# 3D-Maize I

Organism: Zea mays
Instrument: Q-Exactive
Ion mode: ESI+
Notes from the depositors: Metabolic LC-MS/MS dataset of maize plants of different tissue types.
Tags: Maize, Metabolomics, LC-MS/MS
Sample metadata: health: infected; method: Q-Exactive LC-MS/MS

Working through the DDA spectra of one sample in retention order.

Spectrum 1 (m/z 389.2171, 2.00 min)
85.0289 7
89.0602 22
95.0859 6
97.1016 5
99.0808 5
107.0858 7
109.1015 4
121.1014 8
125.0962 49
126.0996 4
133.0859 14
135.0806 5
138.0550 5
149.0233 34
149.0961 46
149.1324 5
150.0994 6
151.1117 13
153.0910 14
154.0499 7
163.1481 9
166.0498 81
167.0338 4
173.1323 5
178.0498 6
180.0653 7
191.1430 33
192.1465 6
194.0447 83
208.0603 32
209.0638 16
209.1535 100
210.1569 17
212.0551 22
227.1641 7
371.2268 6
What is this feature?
C19H33O8+; most likely C19H32O8 as [M+H]+. No structure assigned. Confidence 0.92.

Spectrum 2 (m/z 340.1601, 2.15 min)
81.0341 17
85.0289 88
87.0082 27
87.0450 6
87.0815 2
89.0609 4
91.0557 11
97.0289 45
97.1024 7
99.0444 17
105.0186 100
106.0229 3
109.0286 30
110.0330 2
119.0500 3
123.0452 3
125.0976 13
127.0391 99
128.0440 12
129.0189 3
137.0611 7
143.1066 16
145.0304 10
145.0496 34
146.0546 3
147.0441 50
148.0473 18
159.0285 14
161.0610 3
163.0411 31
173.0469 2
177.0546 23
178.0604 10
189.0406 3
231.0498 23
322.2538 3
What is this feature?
The ion is C13H26NO9+. Confidence 0.99.

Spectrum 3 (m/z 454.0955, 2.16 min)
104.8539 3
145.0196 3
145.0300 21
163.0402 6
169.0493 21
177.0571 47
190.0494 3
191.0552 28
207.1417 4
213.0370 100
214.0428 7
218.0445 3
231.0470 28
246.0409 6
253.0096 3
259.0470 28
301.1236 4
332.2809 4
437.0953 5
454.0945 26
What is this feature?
C17H21NNaO12+; most likely C17H21NO12 as [M+Na]+. No structure assigned. This ion alone may not settle the call. Confidence 0.90.

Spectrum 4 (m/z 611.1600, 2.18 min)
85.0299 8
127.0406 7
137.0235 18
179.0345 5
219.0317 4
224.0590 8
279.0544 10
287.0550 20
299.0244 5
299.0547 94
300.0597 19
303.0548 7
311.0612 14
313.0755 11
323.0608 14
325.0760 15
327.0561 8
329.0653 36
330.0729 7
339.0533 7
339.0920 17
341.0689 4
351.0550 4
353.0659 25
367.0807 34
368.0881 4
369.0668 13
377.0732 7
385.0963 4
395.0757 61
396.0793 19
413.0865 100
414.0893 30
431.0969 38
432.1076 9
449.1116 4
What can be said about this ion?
The ion is C27H31O16+. Class: Flavonoids. Confidence 1.00.

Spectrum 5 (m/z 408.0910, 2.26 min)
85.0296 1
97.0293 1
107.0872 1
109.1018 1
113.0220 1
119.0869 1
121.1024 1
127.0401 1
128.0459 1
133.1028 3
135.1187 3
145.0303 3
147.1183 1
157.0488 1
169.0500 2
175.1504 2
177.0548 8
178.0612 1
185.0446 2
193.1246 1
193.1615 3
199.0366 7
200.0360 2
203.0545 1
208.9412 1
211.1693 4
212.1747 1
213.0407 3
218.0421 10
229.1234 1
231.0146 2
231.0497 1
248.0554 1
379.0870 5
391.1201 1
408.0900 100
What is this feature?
C16H19NNaO10+; most likely C16H19NO10 as [M+Na]+. No structure assigned. This ion alone may not settle the call. Confidence 0.90.

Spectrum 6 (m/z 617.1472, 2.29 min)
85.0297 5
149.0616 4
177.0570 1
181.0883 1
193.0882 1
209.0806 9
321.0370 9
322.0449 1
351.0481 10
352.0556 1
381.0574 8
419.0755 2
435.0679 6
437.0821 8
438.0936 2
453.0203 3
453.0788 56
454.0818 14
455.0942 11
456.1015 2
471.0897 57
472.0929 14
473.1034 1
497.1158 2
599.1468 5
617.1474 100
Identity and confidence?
[M+Na]+ of C27H30O15: 2''-O-rhamnosylisoorietin, CC1OC(OC2C(c3c(O)cc4oc(-c5ccc(O)c(O)c5)cc(=O)c4c3O)OC(CO)C(O)C2O)C(O)C(O)C1O, or an isomer much like it. Confidence 0.91.

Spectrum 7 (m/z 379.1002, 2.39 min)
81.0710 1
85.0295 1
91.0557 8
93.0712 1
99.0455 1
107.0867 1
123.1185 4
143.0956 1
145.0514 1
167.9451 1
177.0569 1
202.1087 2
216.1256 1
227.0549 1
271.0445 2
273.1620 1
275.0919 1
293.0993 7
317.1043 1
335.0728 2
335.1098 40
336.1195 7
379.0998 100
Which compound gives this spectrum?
C16H20NaO9+; most likely C16H20O9 as [M+Na]+. No structure assigned. This ion alone may not settle the call. Confidence 0.91.

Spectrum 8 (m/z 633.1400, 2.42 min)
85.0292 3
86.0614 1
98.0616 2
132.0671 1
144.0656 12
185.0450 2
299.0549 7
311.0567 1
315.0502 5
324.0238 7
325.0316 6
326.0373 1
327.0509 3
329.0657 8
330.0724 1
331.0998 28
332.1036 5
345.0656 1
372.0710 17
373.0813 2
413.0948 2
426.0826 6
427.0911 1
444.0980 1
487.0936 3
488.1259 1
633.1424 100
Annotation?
[M+Na]+ of C27H30O16: RUTIN, CC1OC(OCC2OC(Oc3c(-c4ccc(O)c(O)c4)oc4cc(O)cc(O)c4c3=O)C(O)C(O)C2O)C(O)C(O)C1O, or an isomer much like it. Class: Flavonoids. Confidence 0.97.
Candidates for C27H30O16 [M+Na]+, with the chance of each: RUTIN, CC1OC(OCC2OC(Oc3c(-c4ccc(O)c(O)c4)oc4cc(O)cc(O)c4c3=O)C(O)C(O)C2O)C(O)C(O)C1O 0.38 | CC1OC(OCC2OC(Oc3c(-c4ccc(O)cc4)oc4cc(O)c(O)c(O)c4c3=O)C(O)C(O)C2O)C(O)C(O)C1O 0.04 | none of these 0.58
